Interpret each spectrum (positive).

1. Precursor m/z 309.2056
69.0699  301 <C5H9+>
81.0698  665 <C6H9+>
93.0698  405 <C7H9+>
95.0854  492 <C7H11+>
99.0804  326
107.0854  615 <C8H11+>
109.0646  318 <C7H9O+>
121.1011  337 <C9H13+>
125.0959  669 <C8H13O+>
131.0854  323 <C10H11+>
133.1010  379 <C10H13+>
145.1011  396 <C11H13+>
219.1376  335
255.1741  469 <C18H23O+ loss of 3 H2O>
273.1847  999 <C18H25O2+ loss of 2 H2O>
286.0863  448
291.1954  910 <C18H27O3+ loss of H2O>
309.2047  813 <C18H29O4+ precursor>
Call: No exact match. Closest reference: FA 18:2;O3 ([M+H-H2O]+ 311.2217), shifted by -2.0157 (-H2). (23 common, 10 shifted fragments) That gives C18H29O4+. The scaffold is a hypothesis. RT 236 s.

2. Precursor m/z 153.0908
55.0181  81 <C3H3O+ loss of C6H10O>
67.0542  183 <C5H7+ loss of C4H6O2>
79.0541  87 <C6H7+ loss of C3H6O2>
81.0698  49 <C6H9+ loss of C3H4O2>
83.0490  86 <C5H7O+ loss of C4H6O>
93.0333  41 <C6H5O+ loss of C3H8O>
93.0697  138 <C7H9+ loss of C2H4O2>
97.0282  103 <C5H5O2+ loss of C4H8>
107.0854  336 <C8H11+ loss of CH2O2>
109.0646  33 <C7H9O+ loss of C2H4O>
110.0599  36
111.0439  648 <C6H7O2+ loss of C3H6>
111.0802  338 <C7H11O+ loss of C2H2O>
112.0391  127
115.0387  128
125.0959  233 <C8H13O+ loss of CO>
135.0802  394 <C9H11O+ loss of H2O>
153.0907  999 <C9H13O2+ precursor>
Call: The ion is C9H13O2+. Possibly formed in the source. Confidence 1.00. RT 238 s.

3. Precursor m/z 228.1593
55.0545  107 <C4H7+>
69.0699  80 <C5H9+>
81.0698  40 <C6H9+>
86.0599  613 <C4H8NO+>
87.0439  40 <C4H7O2+>
95.0854  43 <C7H11+>
97.1011  665 <C7H13+>
104.0705  238 <C4H10NO2+>
109.1011  43 <C8H13+>
121.1009  38 <C9H13+>
125.0959  144 <C8H13O+>
147.1167  49 <C11H15+ loss of CH7NO3>
154.0496  363
182.0961  44
193.1222  56 <C12H17O2+ loss of H2O + NH3>
210.1118  107
210.1483  127 <C12H20NO2+ loss of H2O>
228.1593  999 <C12H22NO3+ precursor>
Call: The ion is C12H22NO3+. Confidence 1.00. RT 239 s.

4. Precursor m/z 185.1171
67.0543  225 <C5H7+>
79.0541  142 <C6H7+>
81.0698  859 <C6H9+>
82.0731  39
93.0697  184 <C7H9+ loss of C3H8O3>
95.0854  67 <C7H11+ loss of C3H6O3>
111.0439  42 <C6H7O2+ loss of C4H10O>
121.1010  999 <C9H13+ loss of CH2O2 + H2O>
122.1043  61
123.1166  283 <C9H15+ loss of CH2O3>
125.0595  155 <C7H9O2+ loss of C3H8O>
131.0853  52 <C10H11+ loss of 3 H2O>
139.0752  63 <C8H11O2+ loss of C2H6O>
139.1115  97 <C9H15O+ loss of CH2O2>
149.0958  226 <C10H13O+ loss of 2 H2O>
167.1064  675 <C10H15O2+ loss of H2O>
168.1098  47
185.1169  735 <C10H17O3+ precursor>
Call: Ion C10H17O3+, likely [M+H]+ of C10H16O3; structure open. Confidence 0.94. RT 239 s.

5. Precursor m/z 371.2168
55.0545  120 <C4H7+>
90.0548  461 <C3H8NO2+>
95.0854  146 <C7H11+>
97.1011  661 <C7H13+>
115.0865  194 <C5H11N2O+>
123.0803  396 <C8H11O+>
125.0960  274 <C8H13O+>
140.0704  128 <C7H10NO2+>
142.0861  178 <C7H12NO2+>
159.0762  121 <C6H11N2O3+>
161.0918  374 <C6H13N2O3+>
165.1272  390 <C11H17O+>
167.1428  278 <C11H19O+>
186.0759  261 <C8H12NO4+>
266.1747  586 <C15H24NO3+>
282.1695  315 <C15H24NO4+ loss of C3H7NO2>
300.1800  647 <C15H26NO5+ loss of C3H5NO>
371.2169  999 <C18H31N2O6+ precursor>
Call: Best ion formula, uncertain: C18H31N2O6+. Another ion of the same compound would help confirm this. Confidence 0.80. RT 243 s.

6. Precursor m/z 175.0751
91.0541  35 <C7H7+ loss of C4H4O2>
105.0698  23 <C8H9+ loss of C3H2O2>
119.0854  29 <C9H11+ loss of C2O2>
133.1010  17
144.0567  14
147.0802  160 <C10H11O+ loss of CO>
147.1164  12
148.0838  10
157.1010  17
160.0516  326 <C10H8O2+•>
161.0549  23
175.0750  999 <C11H11O2+ precursor>
Call: The ion is C11H11O2+. Confidence 1.00. RT 243 s.

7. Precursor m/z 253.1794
69.0699  291 <C5H9+>
81.0698  469 <C6H9+>
83.0490  267 <C5H7O+>
93.0698  296 <C7H9+>
95.0490  999 <C6H7O+>
107.0854  613 <C8H11+>
109.0647  249 <C7H9O+>
109.1011  945 <C8H13+>
119.0854  510 <C9H11+>
121.1010  341 <C9H13+>
133.1010  560 <C10H13+>
151.1116  503 <C10H15O+>
159.1166  272 <C12H15+ loss of C3H10O3>
179.1064  553 <C11H15O2+ loss of C4H10O>
189.1635  305 <C14H21+ loss of CH2O2 + H2O>
217.1582  457 <C15H21O+ loss of 2 H2O>
235.1689  697 <C15H23O2+ loss of H2O>
253.1794  421 <C15H25O3+ precursor>
Call: The ion is C15H25O3+. Confidence 1.00. RT 237 s.

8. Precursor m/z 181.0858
57.0701  79 <C4H9+>
93.0698  122 <C7H9+ loss of C3H4O3>
95.0490  525 <C6H7O+ loss of C4H6O2>
95.0854  73 <C7H11+ loss of C3H2O3>
97.0283  71 <C5H5O2+ loss of C5H8O>
107.0854  142 <C8H11+ loss of C2H2O3>
115.0388  63 <C5H7O3+ loss of C5H6>
121.0647  62 <C8H9O+ loss of C2H4O2>
121.1010  62
124.0392  67
125.0232  57 <C6H5O3+ loss of C4H8>
135.0803  149 <C9H11O+ loss of CH2O2>
138.0912  66
139.0388  579 <C7H7O3+ loss of C3H6>
139.0750  67 <C8H11O2+ loss of C2H2O>
153.0909  64 <C9H13O2+ loss of CO>
163.0751  333 <C10H11O2+ loss of H2O>
181.0856  999 <C10H13O3+ precursor>
Call: The ion is C10H13O3+. Confidence 1.00. RT 240 s.

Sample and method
Species: Alternaria
MS platform: Q Exactive
Material: fungal culture extract
Time: 3 weeks
Extract: ethyl acetate
Method: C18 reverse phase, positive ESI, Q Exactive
Title: Chemical and Genetic Fungal Diversity
Accession: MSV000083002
